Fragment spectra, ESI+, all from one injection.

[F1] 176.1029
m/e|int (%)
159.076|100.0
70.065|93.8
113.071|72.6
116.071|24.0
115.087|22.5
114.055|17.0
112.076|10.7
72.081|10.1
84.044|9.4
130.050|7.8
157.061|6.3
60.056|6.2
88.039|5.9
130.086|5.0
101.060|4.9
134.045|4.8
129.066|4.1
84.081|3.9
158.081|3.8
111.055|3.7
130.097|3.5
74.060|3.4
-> C6H13N3O3, seen as [M+H]+. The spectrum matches Citrulline, NC(=O)NCCCC(N)C(=O)O (MSI level 2). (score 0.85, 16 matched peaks). tR 19 s.
Peak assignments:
  m/z 70.065 C4H8N+
  m/z 113.071 C5H9N2O+
  m/z 114.055 C5H8NO2+
  m/z 115.087 C5H11N2O+
  m/z 116.071 C5H10NO2+ from *CCCC(N)C(=O)O
  m/z 130.097 C5H12N3O+
  m/z 159.076 C6H11N2O3+

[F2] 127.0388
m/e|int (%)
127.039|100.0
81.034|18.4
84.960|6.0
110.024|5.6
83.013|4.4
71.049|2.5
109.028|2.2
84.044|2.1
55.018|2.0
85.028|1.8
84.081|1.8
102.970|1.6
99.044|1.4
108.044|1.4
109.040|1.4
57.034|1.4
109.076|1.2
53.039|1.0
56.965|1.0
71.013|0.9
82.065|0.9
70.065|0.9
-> Composition C6H7O3+; not identified further. tR 21 s.
Peak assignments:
  m/z 53.039 C4H5+
  m/z 55.018 C3H3O+
  m/z 57.034 C3H5O+
  m/z 71.013 C3H3O2+
  m/z 71.049 C4H7O+
  m/z 81.034 C5H5O+
  m/z 83.013 C4H3O2+
  m/z 85.028 C4H5O2+
  m/z 99.044 C5H7O2+
  m/z 109.028 C6H5O2+
  m/z 127.039 C6H7O3+ (precursor)

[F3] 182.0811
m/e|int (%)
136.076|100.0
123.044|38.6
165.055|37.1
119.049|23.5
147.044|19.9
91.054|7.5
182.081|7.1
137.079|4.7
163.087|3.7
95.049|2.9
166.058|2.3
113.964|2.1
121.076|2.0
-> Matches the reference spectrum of Tyrosine. Formula C9H11NO3, ion [M+H]+, structure NC(Cc1ccc(O)cc1)C(=O)O. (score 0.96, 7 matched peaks). tR 22 s.
Peak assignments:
  m/z 91.054 C7H7+
  m/z 95.049 C6H7O+
  m/z 119.049 C8H7O+
  m/z 123.044 C7H7O2+
  m/z 136.076 C8H10NO+
  m/z 147.044 C9H7O2+
  m/z 165.055 C9H9O3+
  m/z 182.081 C9H12NO3+ (precursor)

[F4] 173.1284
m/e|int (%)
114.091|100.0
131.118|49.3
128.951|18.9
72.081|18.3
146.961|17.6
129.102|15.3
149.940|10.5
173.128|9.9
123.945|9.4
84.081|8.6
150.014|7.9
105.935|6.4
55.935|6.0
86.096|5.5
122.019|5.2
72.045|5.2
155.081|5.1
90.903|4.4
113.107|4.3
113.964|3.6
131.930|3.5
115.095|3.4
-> N-(4-acetamidobutyl)acetamide, C8H16N2O2, [M+H]+, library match (level 2). SMILES CC(=O)NCCCCNC(C)=O. tR 27 s.
Peak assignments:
  m/z 72.045 C3H6NO+
  m/z 72.081 C4H10N+
  m/z 84.081 C5H10N+
  m/z 86.096 C5H12N+
  m/z 113.107 C6H13N2+
  m/z 114.091 C6H12NO+ from *CCCCNC(C)=O
  m/z 129.102 C6H13N2O+
  m/z 131.118 C6H15N2O+
  m/z 173.128 C8H17N2O2+ (precursor)

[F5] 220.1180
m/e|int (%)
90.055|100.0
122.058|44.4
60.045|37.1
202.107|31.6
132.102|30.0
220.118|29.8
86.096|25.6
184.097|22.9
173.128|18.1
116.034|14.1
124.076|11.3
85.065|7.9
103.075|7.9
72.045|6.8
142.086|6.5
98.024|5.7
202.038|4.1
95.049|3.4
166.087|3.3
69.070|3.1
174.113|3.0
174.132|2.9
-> Level 3: C9H17NO5 | [M+H]+ | pantothenic acid or isomer | CC(C)(CO)C(O)C(=O)NCCC(=O)O. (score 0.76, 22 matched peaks). tR 31 s.
Peak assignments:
  m/z 69.070 C5H9+
  m/z 72.045 C3H6NO+
  m/z 85.065 C5H9O+
  m/z 86.096 C5H12N+
  m/z 90.055 C3H8NO2+
  m/z 95.049 C6H7O+
  m/z 98.024 C4H4NO2+
  m/z 103.075 C5H11O2+
  m/z 116.034 C4H6NO3+
  m/z 124.076 C7H10NO+
  m/z 142.086 C7H12NO2+
  m/z 166.087 C9H12NO2+
  m/z 174.113 C8H16NO3+
  m/z 184.097 C9H14NO3+
  m/z 202.107 C9H16NO4+
  m/z 220.118 C9H18NO5+ (precursor)

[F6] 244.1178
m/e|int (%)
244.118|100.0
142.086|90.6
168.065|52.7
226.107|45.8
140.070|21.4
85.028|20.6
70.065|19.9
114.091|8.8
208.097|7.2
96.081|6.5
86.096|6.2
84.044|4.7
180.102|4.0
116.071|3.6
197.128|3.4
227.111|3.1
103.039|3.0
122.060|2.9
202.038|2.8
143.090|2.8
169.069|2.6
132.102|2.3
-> Composition C11H18NO5+; not identified further. tR 32 s.
Peak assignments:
  m/z 70.065 C4H8N+
  m/z 84.044 C4H6NO+
  m/z 85.028 C4H5O2+
  m/z 86.096 C5H12N+
  m/z 96.081 C6H10N+
  m/z 114.091 C6H12NO+
  m/z 140.070 C7H10NO2+
  m/z 142.086 C7H12NO2+
  m/z 168.065 C8H10NO3+
  m/z 180.102 C10H14NO2+
  m/z 208.097 C11H14NO3+
  m/z 226.107 C11H16NO4+
  m/z 244.118 C11H18NO5+ (precursor)

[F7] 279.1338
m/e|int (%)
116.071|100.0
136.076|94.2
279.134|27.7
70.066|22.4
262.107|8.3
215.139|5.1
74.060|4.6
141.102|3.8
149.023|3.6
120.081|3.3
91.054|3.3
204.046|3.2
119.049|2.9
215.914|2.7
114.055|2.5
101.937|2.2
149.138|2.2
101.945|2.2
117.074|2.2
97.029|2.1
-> Level 2: tyrosyl-proline | C14H18N2O4 | [M+H]+ | NC(Cc1ccc(O)cc1)C(=O)N1CCCC1C(=O)O. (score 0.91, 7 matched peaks). tR 36 s.
Peak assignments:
  m/z 70.066 C4H8N+ pyrrolinium (proline/pyrrolidine immonium)
  m/z 91.054 C7H7+ benzyl/tropylium
  m/z 114.055 C5H8NO2+ from *N1CCCC1C(=O)O
  m/z 116.071 C5H10NO2+ from *N1CCCC1C(=O)O
  m/z 119.049 C8H7O+
  m/z 136.076 C8H10NO+ tyrosine immonium
  m/z 262.107 C14H16NO4+
  m/z 279.134 C14H19N2O4+ (precursor)

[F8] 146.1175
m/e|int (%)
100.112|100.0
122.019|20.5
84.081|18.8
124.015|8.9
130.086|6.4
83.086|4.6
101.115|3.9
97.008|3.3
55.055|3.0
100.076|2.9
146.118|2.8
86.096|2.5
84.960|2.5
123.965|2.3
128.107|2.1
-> Composition C7H16NO2+; not identified further. Class: Carboxylic acids and derivatives. tR 38 s.
Peak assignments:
  m/z 83.086 C6H11+
  m/z 84.081 C5H10N+
  m/z 100.112 C6H14N+
  m/z 130.086 C6H12NO2+
  m/z 146.118 C7H16NO2+ (precursor)

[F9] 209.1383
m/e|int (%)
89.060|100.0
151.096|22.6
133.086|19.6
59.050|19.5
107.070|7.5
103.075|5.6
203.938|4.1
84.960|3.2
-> Likely formula C9H20O5 ([M+H]+, ion C9H21O5+). Class: Organooxygen compounds. tR 46 s.
Peak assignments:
  m/z 59.050 C3H7O+
  m/z 89.060 C4H9O2+
  m/z 103.075 C5H11O2+
  m/z 107.070 C4H11O3+
  m/z 133.086 C6H13O3+
  m/z 151.096 C6H15O4+
Possible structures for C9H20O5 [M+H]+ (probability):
  2-[2-[2-(2-hydroxyethoxy)ethoxy]ethoxy]propan-1-ol, CC(CO)OCCOCCOCCO (in silico) (16%)
  COCCOCCOCCOCCO (6%)
  other (78%)

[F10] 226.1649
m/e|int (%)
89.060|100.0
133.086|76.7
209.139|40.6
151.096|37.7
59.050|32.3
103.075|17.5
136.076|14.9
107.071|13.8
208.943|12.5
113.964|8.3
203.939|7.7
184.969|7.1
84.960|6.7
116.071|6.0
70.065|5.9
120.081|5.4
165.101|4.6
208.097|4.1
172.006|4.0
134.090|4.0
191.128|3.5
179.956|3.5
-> Likely formula C9H20O5 ([M+NH4]+, ion C9H24NO5+). tR 48 s.
Peak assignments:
  m/z 59.050 C3H7O+
  m/z 89.060 C4H9O2+
  m/z 103.075 C5H11O2+
  m/z 107.071 C4H11O3+
  m/z 133.086 C6H13O3+
  m/z 151.096 C6H15O4+
  m/z 209.139 C9H21O5+
Possible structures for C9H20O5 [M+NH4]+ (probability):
  COCCOCCOCCOCCO (45%)
  3-[2-[2-(2-hydroxyethoxy)ethoxy]ethoxy]propan-1-ol, OCCCOCCOCCOCCO (in silico) (5%)
  1-[2-[2-(2-hydroxyethoxy)ethoxy]ethoxy]propan-2-ol, CC(O)COCCOCCOCCO (in silico) (3%)
  other (47%)

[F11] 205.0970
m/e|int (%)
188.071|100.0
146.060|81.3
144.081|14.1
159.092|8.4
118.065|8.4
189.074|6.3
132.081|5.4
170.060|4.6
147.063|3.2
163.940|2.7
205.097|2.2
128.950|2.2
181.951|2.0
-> C11H12N2O2, seen as [M+H]+. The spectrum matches Tryptophan, NC(Cc1c[nH]c2ccccc12)C(=O)O (MSI level 2). Ambiguous: O=C(O)CNCc1c[nH]c2ccccc12 fits too. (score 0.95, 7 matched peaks). tR 49 s.
Peak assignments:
  m/z 118.065 C8H8N+
  m/z 132.081 C9H10N+
  m/z 144.081 C10H10N+
  m/z 146.060 C9H8NO+
  m/z 159.092 C10H11N2+
  m/z 170.060 C11H8NO+
  m/z 188.071 C11H10NO2+
  m/z 205.097 C11H13N2O2+ (precursor)

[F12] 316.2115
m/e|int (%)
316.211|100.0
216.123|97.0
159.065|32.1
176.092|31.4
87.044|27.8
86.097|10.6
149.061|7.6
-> Likely formula C16H29NO5 ([M+H]+, ion C16H30NO5+). tR 65 s.
Peak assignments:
  m/z 86.097 C5H12N+
  m/z 87.044 C4H7O2+
  m/z 159.065 C7H11O4+
  m/z 176.092 C7H14NO4+
  m/z 216.123 C10H18NO4+
  m/z 316.211 C16H30NO5+ (precursor)
Possible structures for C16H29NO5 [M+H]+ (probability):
  COC(=O)CCC(=O)OCCN1C(C)(C)CC(O)CC1(C)C (21%)
  CC1(C)CC(O)CC(C)(C)N1CCOC(=O)CCCC(=O)O (in silico) (6%)
  C=C(CC(=O)OC)OOCCN1C(C)(C)CC(O)CC1(C)C (5%)
  COC(=O)CCC(=O)OCCN1C(C)(C)CCC(O)C1(C)C (4%)
  other (64%)

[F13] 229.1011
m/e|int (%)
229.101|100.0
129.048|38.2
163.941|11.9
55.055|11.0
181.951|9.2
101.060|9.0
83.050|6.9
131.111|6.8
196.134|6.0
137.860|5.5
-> Unassigned. tR 72 s.

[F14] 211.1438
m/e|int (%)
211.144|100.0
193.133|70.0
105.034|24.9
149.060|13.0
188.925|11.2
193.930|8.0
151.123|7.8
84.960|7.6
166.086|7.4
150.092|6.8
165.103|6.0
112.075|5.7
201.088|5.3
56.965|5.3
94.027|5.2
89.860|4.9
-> Composition C11H19N2O2+; not identified further. tR 74 s.
Peak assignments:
  m/z 105.034 C7H5O+
  m/z 112.075 C6H10NO+
  m/z 150.092 C9H12NO+
  m/z 151.123 C9H15N2+
  m/z 165.103 C9H13N2O+
  m/z 166.086 C9H12NO2+
  m/z 193.133 C11H17N2O+
  m/z 211.144 C11H19N2O2+ (precursor)

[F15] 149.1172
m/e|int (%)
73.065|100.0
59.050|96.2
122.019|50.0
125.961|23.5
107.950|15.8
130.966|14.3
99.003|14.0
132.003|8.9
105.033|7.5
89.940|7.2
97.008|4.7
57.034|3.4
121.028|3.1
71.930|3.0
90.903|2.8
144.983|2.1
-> Likely formula C7H16O3 ([M+H]+, ion C7H17O3+). Class: Organooxygen compounds. tR 80 s.
Peak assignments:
  m/z 59.050 C3H7O+
  m/z 73.065 C4H9O+

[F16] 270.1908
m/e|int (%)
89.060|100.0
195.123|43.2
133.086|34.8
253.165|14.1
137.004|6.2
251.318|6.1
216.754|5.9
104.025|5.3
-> Likely formula C11H24O6 ([M+NH4]+, ion C11H28NO6+). tR 87 s.
Peak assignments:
  m/z 89.060 C4H9O2+
  m/z 133.086 C6H13O3+
  m/z 195.123 C8H19O5+
  m/z 253.165 C11H25O6+
Possible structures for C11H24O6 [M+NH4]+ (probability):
  CC(CO)OCCOCCOCCOCCO (in silico) (10%)
  CC(O)COCCOCCOCCOCCO (10%)
  2,5,8,11,14-Pentaoxahexadecan-16-ol, COCCOCCOCCOCCOCCO (7%)
  other (73%)

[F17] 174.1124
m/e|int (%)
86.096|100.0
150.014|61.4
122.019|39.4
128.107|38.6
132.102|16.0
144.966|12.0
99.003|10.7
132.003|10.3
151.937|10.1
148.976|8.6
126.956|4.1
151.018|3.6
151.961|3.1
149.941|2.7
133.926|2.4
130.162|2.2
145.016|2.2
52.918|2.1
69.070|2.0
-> Likely formula C8H15NO3 ([M+H]+, ion C8H16NO3+). tR 123 s.
Peak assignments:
  m/z 86.096 C5H12N+
  m/z 128.107 C7H14NO+
  m/z 132.102 C6H14NO2+
Possible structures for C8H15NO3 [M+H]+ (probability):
  N-acetyl-l-leucine, CC(=O)NC(CC(C)C)C(=O)O (19%)
  N-Acetyl-allo-isoleucine, CCC(C)C(NC(C)=O)C(=O)O (12%)
  N-acetyl-d-norleucine, CCCCC(NC(C)=O)C(=O)O (10%)
  other (59%)

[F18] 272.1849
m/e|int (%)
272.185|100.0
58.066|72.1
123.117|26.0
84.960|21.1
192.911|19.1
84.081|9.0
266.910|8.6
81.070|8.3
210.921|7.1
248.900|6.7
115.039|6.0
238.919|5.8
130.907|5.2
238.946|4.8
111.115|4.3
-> Likely formula C14H25NO4 ([M+H]+, ion C14H26NO4+). tR 125 s.
Peak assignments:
  m/z 58.066 C3H8N+
  m/z 81.070 C6H9+
  m/z 84.081 C5H10N+
  m/z 115.039 C5H7O3+
  m/z 123.117 C9H15+
  m/z 272.185 C14H26NO4+ (precursor)
Possible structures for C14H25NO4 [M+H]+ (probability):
  COC(=O)CCC(=O)OC1CC(C)(C)NC(C)(C)C1 (30%)
  CC1(C)CC(OC(=O)CCCC(=O)O)CC(C)(C)N1 (28%)
  CC(CC(=O)OC1CC(C)(C)NC(C)(C)C1)C(=O)O (4%)
  other (38%)

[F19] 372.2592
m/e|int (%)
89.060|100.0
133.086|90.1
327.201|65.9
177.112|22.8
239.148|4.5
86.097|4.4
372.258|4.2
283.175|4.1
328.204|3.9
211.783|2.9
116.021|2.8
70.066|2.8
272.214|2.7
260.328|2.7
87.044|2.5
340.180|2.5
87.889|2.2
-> Likely formula C16H34O8 ([M+NH4]+, ion C16H38NO8+). tR 128 s.
Peak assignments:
  m/z 89.060 C4H9O2+
  m/z 133.086 C6H13O3+
  m/z 177.112 C8H17O4+
  m/z 239.148 C10H23O6+
  m/z 283.175 C12H27O7+
  m/z 327.201 C14H31O8+
  m/z 372.258 C16H38NO8+ (precursor)
Possible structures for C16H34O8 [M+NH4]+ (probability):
  CCOCCOCCOCCOCCOCCOCCOCCO (20%)
  other (80%)

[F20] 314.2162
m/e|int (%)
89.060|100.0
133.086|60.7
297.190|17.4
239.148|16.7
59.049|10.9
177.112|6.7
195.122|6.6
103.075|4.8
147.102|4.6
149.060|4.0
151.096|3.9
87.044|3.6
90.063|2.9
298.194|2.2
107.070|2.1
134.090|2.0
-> Likely formula C13H28O7 ([M+NH4]+, ion C13H32NO7+). tR 133 s.
Peak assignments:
  m/z 59.049 C3H7O+
  m/z 89.060 C4H9O2+
  m/z 103.075 C5H11O2+
  m/z 133.086 C6H13O3+
  m/z 147.102 C7H15O3+
  m/z 149.060 C9H9O2+
  m/z 195.122 C8H19O5+
  m/z 239.148 C10H23O6+
  m/z 297.190 C13H29O7+
Possible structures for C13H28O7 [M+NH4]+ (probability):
  hexaethylene glycol monomethyl ether, COCCOCCOCCOCCOCCOCCO (30%)
  OCCCOCCOCCOCCOCCOCCO (25%)
  CC(O)COCCOCCOCCOCCOCCO (7%)
  other (38%)

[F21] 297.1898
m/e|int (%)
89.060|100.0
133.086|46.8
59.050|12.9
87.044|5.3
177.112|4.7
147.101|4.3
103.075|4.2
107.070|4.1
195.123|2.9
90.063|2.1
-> Level 3: related to the [M+H]+ ion of Tetraethyleneglycol monobutyl ether, CCCCOCCOCCOCCOCCO, with +CH2O2 (+46.0055 Da). Ion C13H29O7+, neutral C13H28O7. The formula is firmer than the structure. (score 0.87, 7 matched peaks) Possibly an in-source product of F20. tR 134 s.
Peak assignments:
  m/z 59.050 C3H7O+
  m/z 87.044 C4H7O2+
  m/z 89.060 C4H9O2+
  m/z 103.075 C5H11O2+
  m/z 107.070 C4H11O3+
  m/z 133.086 C6H13O3+
  m/z 147.101 C7H15O3+
  m/z 177.112 C8H17O4+
  m/z 195.123 C8H19O5+

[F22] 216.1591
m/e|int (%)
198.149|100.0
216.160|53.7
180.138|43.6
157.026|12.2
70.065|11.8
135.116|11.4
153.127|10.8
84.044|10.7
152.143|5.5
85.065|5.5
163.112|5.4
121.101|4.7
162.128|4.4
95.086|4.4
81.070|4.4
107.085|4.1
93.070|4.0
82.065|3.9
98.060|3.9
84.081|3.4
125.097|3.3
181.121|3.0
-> Likely formula C11H21NO3 ([M+H]+, ion C11H22NO3+). tR 135 s.
Peak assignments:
  m/z 70.065 C4H8N+
  m/z 81.070 C6H9+
  m/z 84.044 C4H6NO+
  m/z 85.065 C5H9O+
  m/z 93.070 C7H9+
  m/z 95.086 C7H11+
  m/z 107.085 C8H11+
  m/z 121.101 C9H13+
  m/z 135.116 C10H15+
  m/z 152.143 C10H18N+
  m/z 153.127 C10H17O+
  m/z 162.128 C11H16N+
  m/z 163.112 C11H15O+
  m/z 180.138 C11H18NO+
  m/z 198.149 C11H20NO2+
  m/z 216.160 C11H22NO3+ (precursor)

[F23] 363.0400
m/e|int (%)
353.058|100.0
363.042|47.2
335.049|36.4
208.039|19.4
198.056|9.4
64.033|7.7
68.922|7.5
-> Unknown. tR 135 s.

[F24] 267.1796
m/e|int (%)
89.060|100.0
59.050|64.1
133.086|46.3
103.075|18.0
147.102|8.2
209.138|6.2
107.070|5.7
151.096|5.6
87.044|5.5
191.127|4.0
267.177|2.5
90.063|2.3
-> Likely formula C12H26O6 ([M+H]+, ion C12H27O6+). tR 138 s.
Peak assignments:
  m/z 59.050 C3H7O+
  m/z 87.044 C4H7O2+
  m/z 89.060 C4H9O2+
  m/z 103.075 C5H11O2+
  m/z 107.070 C4H11O3+
  m/z 133.086 C6H13O3+
  m/z 147.102 C7H15O3+
  m/z 151.096 C6H15O4+
  m/z 209.138 C9H21O5+
  m/z 267.177 C12H27O6+ (precursor)
Possible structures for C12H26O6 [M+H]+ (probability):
  CC(O)COCCOCCOCCOCC(C)O (8%)
  CC(CO)OCCOCCOCCOC(C)CO (5%)
  OCCCOCCOCCOCCOCCCO (5%)
  CC(CO)OCC(C)OCCOCCOCCO (in silico) (4%)
  CC(O)COC(C)COCCOCCOCCO (in silico) (3%)
  other (75%)

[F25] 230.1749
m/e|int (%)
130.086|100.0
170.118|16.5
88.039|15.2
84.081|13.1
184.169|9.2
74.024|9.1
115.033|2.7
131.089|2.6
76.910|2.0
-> Likely formula C12H23NO3 ([M+H]+, ion C12H24NO3+). tR 141 s.
Peak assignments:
  m/z 74.024 C2H4NO2+
  m/z 84.081 C5H10N+
  m/z 88.039 C3H6NO2+
  m/z 130.086 C6H12NO2+
  m/z 170.118 C9H16NO2+
  m/z 184.169 C11H22NO+

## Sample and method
Sample origin: Homo sapiens
Mass spectrometer: Q Exactive
Preparation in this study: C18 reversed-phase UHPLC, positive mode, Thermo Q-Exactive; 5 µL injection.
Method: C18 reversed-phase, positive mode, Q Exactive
Time: 10:00
Dataset: SEED - - part 1 Jan 2018
